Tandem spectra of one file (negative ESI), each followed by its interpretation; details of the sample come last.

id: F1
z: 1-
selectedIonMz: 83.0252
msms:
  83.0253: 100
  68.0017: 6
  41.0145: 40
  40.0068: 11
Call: Ion C3H3N2O-, likely [M-H]- of C3H4N2O; structure open. Estimated probability 0.99. tR 14.1 min. Energy setting: 77.
Possible structures for C3H4N2O [M-H]- (probability): N-cyanoacetamide, CC(=O)NC#N, p=0.43 | something else, p=0.57
Fragment ions: 68.0017 C2N2O-• | 83.0253 C3H3N2O- (precursor)

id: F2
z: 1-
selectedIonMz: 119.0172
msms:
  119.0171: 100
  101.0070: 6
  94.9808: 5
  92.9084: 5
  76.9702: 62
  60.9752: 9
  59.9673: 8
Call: Tentative composition C4H7O2S-. Likely class: Sulfonyls. Estimated probability 0.51. tR 14.1 min. Energy setting: 77.
Fragment ions: 60.9752 CHOS- loss of C3H6O | 76.9702 CHO2S- loss of C3H6 | 101.0070 C4H5OS- loss of H2O | 119.0171 C4H7O2S- (precursor)

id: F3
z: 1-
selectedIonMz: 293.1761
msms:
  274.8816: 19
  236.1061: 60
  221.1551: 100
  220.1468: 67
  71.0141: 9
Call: Level 4: C17H25O4-. tR 14.2 min. Energy setting: 77.
Fragment ions: 71.0141 C3H3O2- | 220.1468 C14H20O2-• | 221.1551 C14H21O2- loss of C3H4O2 | 236.1061 C13H16O4-•

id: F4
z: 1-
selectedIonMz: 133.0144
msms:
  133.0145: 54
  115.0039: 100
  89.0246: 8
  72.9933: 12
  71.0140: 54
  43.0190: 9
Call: Level 2: Malic acid | C4H6O5 | [M-H]- | O=C(O)CC(O)C(=O)O. Belongs to Organic acids and derivatives / Hydroxy acids and derivatives. tR 14.2 min. Energy setting: 77.
Fragment ions: 43.0190 C2H3O- loss of C2H2O4 | 71.0140 C3H3O2- loss of CH2O3 | 72.9933 C2HO3- loss of C2H4O2 | 89.0246 C3H5O3- loss of CO2 | 115.0039 C4H3O4- loss of H2O | 133.0145 C4H5O5- (precursor)

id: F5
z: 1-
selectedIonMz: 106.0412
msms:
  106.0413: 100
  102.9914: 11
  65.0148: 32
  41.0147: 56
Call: Ion C5H4N3-, likely [M-H]- of C5H5N3; structure open. Estimated probability 0.91. tR 14.2 min. Energy setting: 77.
Fragment ions: 65.0148 C3HN2- loss of C2H3N | 106.0413 C5H4N3- (precursor)

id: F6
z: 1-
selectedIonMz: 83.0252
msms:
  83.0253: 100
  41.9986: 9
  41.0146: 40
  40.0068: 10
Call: Ion C3H3N2O-, likely [M-H]- of C3H4N2O; structure open. Estimated probability 0.96. tR 14.2 min. Energy setting: 77.
Possible structures for C3H4N2O [M-H]- (probability): N-cyanoacetamide, CC(=O)NC#N, p=0.31 | something else, p=0.69
Fragment ions: 41.9986 CNO- loss of C2H3N | 83.0253 C3H3N2O- (precursor)

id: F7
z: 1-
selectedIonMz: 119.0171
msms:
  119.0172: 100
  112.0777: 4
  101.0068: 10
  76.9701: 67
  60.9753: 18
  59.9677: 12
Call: Tentative composition C4H7O2S-. Likely class: Sulfonyls. Estimated probability 0.51. tR 14.2 min. Energy setting: 77.
Fragment ions: 60.9753 CHOS- loss of C3H6O | 76.9701 CHO2S- loss of C3H6 | 101.0068 C4H5OS- loss of H2O | 119.0172 C4H7O2S- (precursor)

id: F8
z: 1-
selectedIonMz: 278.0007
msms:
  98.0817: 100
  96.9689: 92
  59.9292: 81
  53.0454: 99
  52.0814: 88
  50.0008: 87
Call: Unassigned. tR 14.2 min. Energy setting: 77.

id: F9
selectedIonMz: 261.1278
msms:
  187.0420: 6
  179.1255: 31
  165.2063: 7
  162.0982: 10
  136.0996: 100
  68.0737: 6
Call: Unknown. tR 14.2 min. Energy setting: 77.

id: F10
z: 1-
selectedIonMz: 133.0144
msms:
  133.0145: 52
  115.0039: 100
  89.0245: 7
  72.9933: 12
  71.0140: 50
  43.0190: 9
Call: C4H6O5, seen as [M-H]-. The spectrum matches Malic acid, O=C(O)CC(O)C(=O)O (MSI level 2). (Organic acids and derivatives > Hydroxy acids and derivatives). tR 14.2 min. Energy setting: 77.
Fragment ions: 43.0190 C2H3O- loss of C2H2O4 | 71.0140 C3H3O2- loss of CH2O3 | 72.9933 C2HO3- loss of C2H4O2 | 89.0245 C3H5O3- loss of CO2 | 115.0039 C4H3O4- loss of H2O | 133.0145 C4H5O5- (precursor)

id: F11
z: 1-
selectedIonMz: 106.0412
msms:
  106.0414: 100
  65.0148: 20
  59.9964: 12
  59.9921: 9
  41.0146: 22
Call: Ion C5H4N3-, likely [M-H]- of C5H5N3; structure open. Estimated probability 0.92. tR 14.2 min. Energy setting: 77.
Fragment ions: 65.0148 C3HN2- loss of C2H3N | 106.0414 C5H4N3- (precursor)

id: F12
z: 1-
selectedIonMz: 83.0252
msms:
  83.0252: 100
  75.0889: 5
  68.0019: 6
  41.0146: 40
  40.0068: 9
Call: Ion C3H3N2O-, likely [M-H]- of C3H4N2O; structure open. Estimated probability 0.99. tR 14.3 min. Energy setting: 77.
Possible structures for C3H4N2O [M-H]- (probability): N-cyanoacetamide, CC(=O)NC#N, p=0.43 | something else, p=0.57
Fragment ions: 68.0019 C2N2O-• | 83.0252 C3H3N2O- (precursor)

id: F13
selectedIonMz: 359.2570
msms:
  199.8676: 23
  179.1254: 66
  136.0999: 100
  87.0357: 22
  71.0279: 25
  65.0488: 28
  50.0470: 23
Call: Not annotated. tR 14.3 min. Energy setting: 77.

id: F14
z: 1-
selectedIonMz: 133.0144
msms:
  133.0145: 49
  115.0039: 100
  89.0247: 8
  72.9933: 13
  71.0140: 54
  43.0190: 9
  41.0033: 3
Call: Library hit: Malic acid; C4H6O5; [M-H]-; O=C(O)CC(O)C(=O)O. Class: Hydroxy acids and derivatives. tR 14.3 min. Energy setting: 77.
Fragment ions: 41.0033 C2HO- loss of C2H4O4 | 43.0190 C2H3O- loss of C2H2O4 | 71.0140 C3H3O2- loss of CH2O3 | 72.9933 C2HO3- loss of C2H4O2 | 89.0247 C3H5O3- loss of CO2 | 115.0039 C4H3O4- loss of H2O | 133.0145 C4H5O5- (precursor)

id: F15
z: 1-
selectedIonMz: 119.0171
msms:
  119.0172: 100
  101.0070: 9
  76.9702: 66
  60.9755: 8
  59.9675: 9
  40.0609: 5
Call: Tentative composition C4H7O2S-. Likely class: Sulfonyls. Estimated probability 0.51. tR 14.3 min. Energy setting: 77.
Fragment ions: 60.9755 CHOS- loss of C3H6O | 76.9702 CHO2S- loss of C3H6 | 101.0070 C4H5OS- loss of H2O | 119.0172 C4H7O2S- (precursor)

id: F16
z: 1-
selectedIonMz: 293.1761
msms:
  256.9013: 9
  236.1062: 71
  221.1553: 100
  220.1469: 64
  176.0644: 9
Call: Precursor ion composition C17H25O4-; no structure assigned. tR 14.3 min. Energy setting: 77.
Fragment ions: 220.1469 C14H20O2-• | 221.1553 C14H21O2- loss of C3H4O2 | 236.1062 C13H16O4-•

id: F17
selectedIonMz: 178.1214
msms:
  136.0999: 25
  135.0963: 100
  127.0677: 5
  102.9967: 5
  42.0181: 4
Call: No confident match or formula. tR 14.3 min. Energy setting: 77.

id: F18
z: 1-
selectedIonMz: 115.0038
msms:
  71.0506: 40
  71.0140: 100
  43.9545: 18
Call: Ion C4H3O4-, likely [M-H]- of C4H4O4; structure open. Estimated probability 0.95. tR 14.3 min. Energy setting: 77.
Possible structures for C4H4O4 [M-H]- (probability): Fumaric acid, O=C(O)C=CC(=O)O, p=0.48 | 2-oxooxetane-3-carboxylic acid, O=C(O)C1COC1=O, p=0.11 | 2-methyl-3-oxooxirane-2-carboxylic acid, CC1(C(=O)O)OC1=O, p=0.06 | something else, p=0.35
Fragment ions: 71.0140 C3H3O2- loss of CO2

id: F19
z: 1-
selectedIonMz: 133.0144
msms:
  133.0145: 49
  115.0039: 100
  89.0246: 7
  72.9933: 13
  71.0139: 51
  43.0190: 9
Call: Level 2: Malic acid | C4H6O5 | [M-H]- | C(=O)(O)C(O)CC(=O)O. (Organic acids and derivatives / Hydroxy acids and derivatives). tR 14.3 min. Energy setting: 77.
Fragment ions: 43.0190 C2H3O- loss of C2H2O4 | 71.0139 C3H3O2- loss of CH2O3 | 72.9933 C2HO3- loss of C2H4O2 | 89.0246 C3H5O3- loss of CO2 | 115.0039 C4H3O4- loss of H2O | 133.0145 C4H5O5- (precursor)

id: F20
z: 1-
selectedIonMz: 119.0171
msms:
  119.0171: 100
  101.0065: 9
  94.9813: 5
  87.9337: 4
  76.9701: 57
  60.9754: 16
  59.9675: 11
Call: Tentative composition C4H7O2S-. Likely class: Sulfonyls. Estimated probability 0.51. tR 14.3 min. Energy setting: 77.
Fragment ions: 60.9754 CHOS- loss of C3H6O | 76.9701 CHO2S- loss of C3H6 | 101.0065 C4H5OS- loss of H2O | 119.0171 C4H7O2S- (precursor)

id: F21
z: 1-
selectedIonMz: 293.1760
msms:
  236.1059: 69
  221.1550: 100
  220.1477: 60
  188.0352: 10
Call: Ion C17H25O4-, likely [M-H]- of C17H26O4; structure open. Estimated probability 0.97. tR 14.3 min. Energy setting: 77.
Possible structures for C17H26O4 [M-H]- (probability): CC(C)(C)C1=CC(O)(CCC(=O)O)C=C(C(C)(C)C)C1=O, p=0.36 | CCOC(=O)C1=CC(O)(C(C)(C)C)C(=O)C(C(C)(C)C)=C1, p=0.04 | (3,5-ditert-butyl-4-hydroxyphenyl) 3-hydroxypropanoate, CC(C)(C)c1cc(OC(=O)CCO)cc(C(C)(C)C)c1O, p=0.04 | something else, p=0.56
Fragment ions: 220.1477 C14H20O2-• | 221.1550 C14H21O2- loss of C3H4O2 | 236.1059 C13H16O4-•

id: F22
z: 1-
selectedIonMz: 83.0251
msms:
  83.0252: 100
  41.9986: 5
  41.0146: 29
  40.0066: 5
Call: Ion C3H3N2O-, likely [M-H]- of C3H4N2O; structure open. Estimated probability 0.98. tR 14.4 min. Energy setting: 77.
Possible structures for C3H4N2O [M-H]- (probability): N-cyanoacetamide, CC(=O)NC#N, p=0.32 | something else, p=0.68
Fragment ions: 41.9986 CNO- loss of C2H3N | 83.0252 C3H3N2O- (precursor)

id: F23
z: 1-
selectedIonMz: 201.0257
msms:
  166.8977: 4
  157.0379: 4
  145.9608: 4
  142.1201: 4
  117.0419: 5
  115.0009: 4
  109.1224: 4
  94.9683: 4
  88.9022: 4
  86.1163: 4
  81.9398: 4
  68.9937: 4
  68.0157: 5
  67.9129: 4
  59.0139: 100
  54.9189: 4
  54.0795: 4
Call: Unassigned. tR 14.4 min. Energy setting: 77.

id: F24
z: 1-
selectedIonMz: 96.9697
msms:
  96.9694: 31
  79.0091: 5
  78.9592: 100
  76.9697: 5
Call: Ion formula H2O4P-; adduct and structure open. Possibly formed in the source. Estimated probability 0.98. tR 14.4 min. Energy setting: 77.
Fragment ions: 78.9592 O3P- loss of H2O | 96.9694 H2O4P- (precursor)

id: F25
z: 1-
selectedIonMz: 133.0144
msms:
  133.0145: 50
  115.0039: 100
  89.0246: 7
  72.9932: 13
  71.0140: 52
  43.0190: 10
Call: [M-H]- of Malic acid (C4H6O5); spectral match. O=C(O)CC(O)C(=O)O. (Hydroxy acids and derivatives). tR 14.4 min. Energy setting: 77.
Fragment ions: 43.0190 C2H3O- loss of C2H2O4 | 71.0140 C3H3O2- loss of CH2O3 | 72.9932 C2HO3- loss of C2H4O2 | 89.0246 C3H5O3- loss of CO2 | 115.0039 C4H3O4- loss of H2O | 133.0145 C4H5O5- (precursor)

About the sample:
Species: Escherichia coli
MS platform: Thermo Orbitrap Exploris 240
Sample: material: bacterial cell pellet; dose: 4x MIC; strain: clinical isolate; time: 4 h
Title: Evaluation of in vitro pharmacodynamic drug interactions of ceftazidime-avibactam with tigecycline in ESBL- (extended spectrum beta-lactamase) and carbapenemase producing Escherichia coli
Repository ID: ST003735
